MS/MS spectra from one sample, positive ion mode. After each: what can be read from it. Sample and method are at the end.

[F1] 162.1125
60.0816 20 C3H10N+
61.0849 1
84.9602 1
85.0290 6 C4H5O2+ (loss of C3H11NO)
98.0606 1
102.0637 1
102.0918 6 C5H12NO+ (loss of C2H4O2)
103.0394 26 C4H7O3+ (loss of C3H9N)
104.0427 1
122.0194 1
139.9836 1
162.1126 100 C7H16NO3+ precursor
Annotation: Ion formula C7H16NO3+; adduct and structure open. RT = 16 s

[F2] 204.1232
60.0816 18 C3H10N+ protonated trimethylamine
85.0290 100 C4H5O2+ acylcarnitine marker
86.0323 3
144.1020 3 C7H14NO2+ (loss of C2H4O2)
145.0497 16 C6H9O4+ (*CC(CC(=O)O)OC(C)=O)
204.1232 42 C9H18NO4+ precursor
Annotation: C9H18NO4, seen as [M]+. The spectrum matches Acetylcarnitine, CC(=O)OC(CC(=O)O)C[N+](C)(C)C (MSI level 2). Lipid shorthand: CAR 2:0. RT = 18 s

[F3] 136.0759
53.9399 3
55.9352 21
71.9300 5
72.9379 14
76.9334 4
89.9404 6
90.9484 12
91.0548 100 C7H7+ (loss of CH3NO)
92.0582 5
94.9439 3
107.0494 3
107.9508 7
109.0649 2
111.9686 2
117.9597 4
118.0654 5 C8H8N+ (loss of H2O)
119.0495 54 C8H7O+ (loss of NH3)
120.0528 5
125.9612 9
126.9556 5
136.0759 65 C8H10NO+ precursor
Annotation: Ion formula C8H10NO+; adduct and structure open. Possibly formed in the source. RT = 19 s

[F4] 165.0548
56.9656 9
83.9307 7
90.9481 5
91.0547 10 C7H7+ (loss of C2H2O3)
95.0495 30 C6H7O+ (loss of C3H2O2)
119.0496 44 C8H7O+ (loss of CH2O2)
123.0443 100 C7H7O2+ (loss of C2H2O)
141.9788 25
142.9672 61
142.9781 12
147.0443 19 C9H7O2+ (loss of H2O)
161.0130 7
165.0542 6 C9H9O3+ precursor
Annotation: Ion formula C9H9O3+; adduct and structure open. RT = 21 s

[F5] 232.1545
60.0815 9 C3H10N+
69.8986 4
84.9603 26
85.0291 100 C4H5O2+
87.9517 5
109.0762 5
158.9279 15
173.0809 20 C8H13O4+ (loss of C3H9N)
176.9387 17
198.8045 5
204.9344 12
222.9448 10
232.1541 29 C11H22NO4+ precursor
Annotation: acylcarnitine; CAR 4:0; C11H21NO4; [M+H]+. Branching and the place of the chain on the backbone are not determined. RT = 37 s

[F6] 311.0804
86.1098 2
92.0501 10 C6H6N+
108.0449 28 C6H6NO+
110.0603 3 C6H8NO+
123.0422 9
137.0578 2
155.0689 2
156.0115 58 C6H6NO2S+
156.0770 76 C6H10N3O2+
157.0797 4
218.0228 12
236.0335 6
237.1095 6
245.1034 13 C12H13N4O2+ (loss of H2O2S)
288.9294 4
308.7045 3
311.0811 100 C12H15N4O4S+ precursor
Annotation: C12H14N4O4S, seen as [M+H]+. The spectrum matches Sulfadimethoxine, COc1cc(NS(=O)(=O)c2ccc(N)cc2)nc(OC)n1 (MSI level 2). Could also be Sulfadoxine (COc1ncnc(NS(=O)(=O)c2ccc(N)cc2)c1OC). RT = 130 s

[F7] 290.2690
56.0504 4 C3H6N+
57.0708 3 C4H9+
58.0660 4 C3H8N+
74.0606 8 C3H8NO+
88.0763 10 C4H10NO+
118.0865 5 C5H12NO2+
121.0287 4
122.0816 5 C4H12NO3+
179.0351 3
214.9324 3
220.7919 3
229.2837 3
242.2481 35 C15H32NO+ (loss of CH4O2)
243.1174 3
243.2516 4
250.1771 3
290.2693 100 C16H36NO3+ precursor
Annotation: Ion formula C16H36NO3+; adduct and structure open. Class: Organonitrogen compounds. RT = 139 s.
Possible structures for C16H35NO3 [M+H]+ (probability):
N,N-bis(2-hydroxyethyl)dodecan-1-amine oxide, CCCCCCCCCCCC[N+]([O-])(CCO)CCO (52%)
not listed (48%)

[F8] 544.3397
60.0817 5 C3H10N+
86.0971 20 C5H12N+
104.1075 66 C5H14NO+
105.1108 2
125.0001 8 C2H6O4P+
184.0736 100 C5H15NO4P+
185.0769 3
526.3320 2
544.3410 5 C28H51NO7P+ precursor
Annotation: LPC 20:4, C28H50NO7P, [M+H]+; lysophosphatidylcholine by its class-specific fragments. RT = 149 s

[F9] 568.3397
60.0816 7 C3H10N+
86.0971 23 C5H12N+
104.1075 85 C5H14NO+
105.1107 3
125.0001 9 C2H6O4P+
184.0736 100 C5H15NO4P+
185.0772 3
550.3295 3
568.3404 6 C30H51NO7P+ precursor
Annotation: LPC 22:6, C30H50NO7P, [M+H]+; lysophosphatidylcholine by its class-specific fragments. RT = 150 s

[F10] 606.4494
60.0817 4
86.0970 21 C5H12N+
104.1076 85 C5H14NO+
117.1002 4
125.0001 8 C2H6O4P+
184.0737 100 C5H15NO4P+
538.9991 4
606.4485 11 C32H65NO7P+ precursor
Annotation: Level 3: LPC 24:1 | C32H64NO7P | [M+H]+. The chain is known only by its carbons and double bonds. RT = 150 s

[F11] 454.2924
57.0709 5 C4H9+
62.0611 24 C2H8NO+
71.0867 11 C5H11+
85.1022 7 C6H13+
95.0337 6 C2H7O4+
104.1076 7
129.8615 6
142.9614 7
155.0109 9 C3H8O5P+
282.2802 16 C18H36NO+
313.2740 100 C19H37O3+
314.2780 12
320.0683 8
413.2661 8
Annotation: Level 3: LPE 16:0 | C21H44NO7P | [M+H]+. RT = 151 s

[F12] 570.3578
60.0818 10 C3H10N+
73.9499 3
86.0969 17 C5H12N+
87.0471 3
96.8554 3
100.0832 3
104.1075 74 C5H14NO+
105.1113 3
125.0010 8 C2H6O4P+
131.8297 3
184.0737 100 C5H15NO4P+
185.0774 6
287.0034 4
307.0129 4
346.1311 4
552.3404 4
570.3543 6 C30H53NO7P+ precursor
Annotation: LPC 22:5, C30H52NO7P, [M+H]+; lysophosphatidylcholine by its class-specific fragments. Double-bond position and branching are not determined. RT = 153 s

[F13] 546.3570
60.0817 5 C3H10N+
86.0971 18 C5H12N+
89.0606 3
104.1075 75 C5H14NO+
124.9999 7 C2H6O4P+
133.0866 4
184.0735 100 C5H15NO4P+
185.0769 3
528.3426 5
546.3570 9 C28H53NO7P+ precursor
Annotation: Lipid: LPC 20:3 (C28H52NO7P, [M+H]+). RT = 156 s

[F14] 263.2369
57.0708 5 C4H9+
67.0551 13 C5H7+
70.8958 5
81.0709 20 C6H9+
93.0706 6 C7H9+
95.0864 23 C7H11+
109.1020 19 C8H13+
119.0861 12 C9H11+
121.1014 8 C9H13+
121.9376 6
133.1016 12 C10H13+
149.1340 7 C11H17+
175.1491 6 C13H19+ (loss of C5H12O)
222.0820 10
223.0964 11
245.2273 23 C18H29+ (loss of H2O)
263.2373 100 C18H31O+ precursor
Annotation: Ion formula C18H31O+; adduct and structure open. RT = 164 s

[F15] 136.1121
65.9870 2
67.0548 2 C5H7+ (loss of C4H7N)
68.0501 2 C4H6N+ (loss of C5H8)
79.0546 2 C6H7+ (loss of C3H7N)
81.0706 3 C6H9+ (loss of C3H5N)
91.0548 3 C7H7+ (loss of C2H7N)
93.0450 2
95.0610 4
95.0861 6 C7H11+ (loss of C2H3N)
96.0689 2
107.0858 4 C8H11+ (loss of CH3N)
109.0766 4
109.1017 3 C8H13+ (loss of HCN)
121.0891 5 C8H11N+•
122.0230 2
136.1123 100 C9H14N+ precursor
Annotation: Ion formula C9H14N+; adduct and structure open. RT = 167 s

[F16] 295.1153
108.8513 4
123.0419 14 C5H8NaO2+
173.7917 5
179.0689 6 C8H12NaO3+
181.0831 5
195.0995 13 C9H16NaO3+
207.1008 9 C10H16NaO3+ (loss of C3H4O3)
237.1101 21 C11H18NaO4+ (loss of C2H2O2)
237.1428 5
280.9772 5
295.1154 100 C13H20NaO6+ precursor
Annotation: Ion formula C13H20NaO6+; adduct and structure open. RT = 168 s

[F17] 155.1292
58.0659 4 C3H8N+ (loss of C4H7N3)
59.0610 3 C2H7N2+ (loss of C5H8N2)
68.0505 4 C4H6N+ (loss of C3H9N3)
68.0617 4
70.0659 7 C4H8N+ (loss of C3H7N3)
71.0612 5 C3H7N2+ (loss of C4H8N2)
72.0815 13 C4H10N+ (loss of C3H5N3)
72.9380 4
95.0859 6
97.0652 5
97.0766 8 C5H9N2+ (loss of C2H6N2)
98.0718 10 C4H8N3+ (loss of C3H7N)
111.0923 7 C6H11N2+ (loss of CH4N2)
112.0875 16 C5H10N3+ (loss of C2H5N)
113.9644 6
114.1030 37 C5H12N3+ (loss of C2H3N)
131.9747 4
138.1025 9 C7H12N3+ (loss of NH3)
155.1294 100 C7H15N4+ precursor
Annotation: Ion formula C7H15N4+; adduct and structure open. RT = 181 s

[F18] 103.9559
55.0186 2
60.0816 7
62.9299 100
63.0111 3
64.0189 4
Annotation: No confident match or formula. RT = 200 s

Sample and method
MS platform: Q Exactive
Run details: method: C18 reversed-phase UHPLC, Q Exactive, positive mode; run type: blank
Study: Lab Serum Samples - No Phree Kit 020520
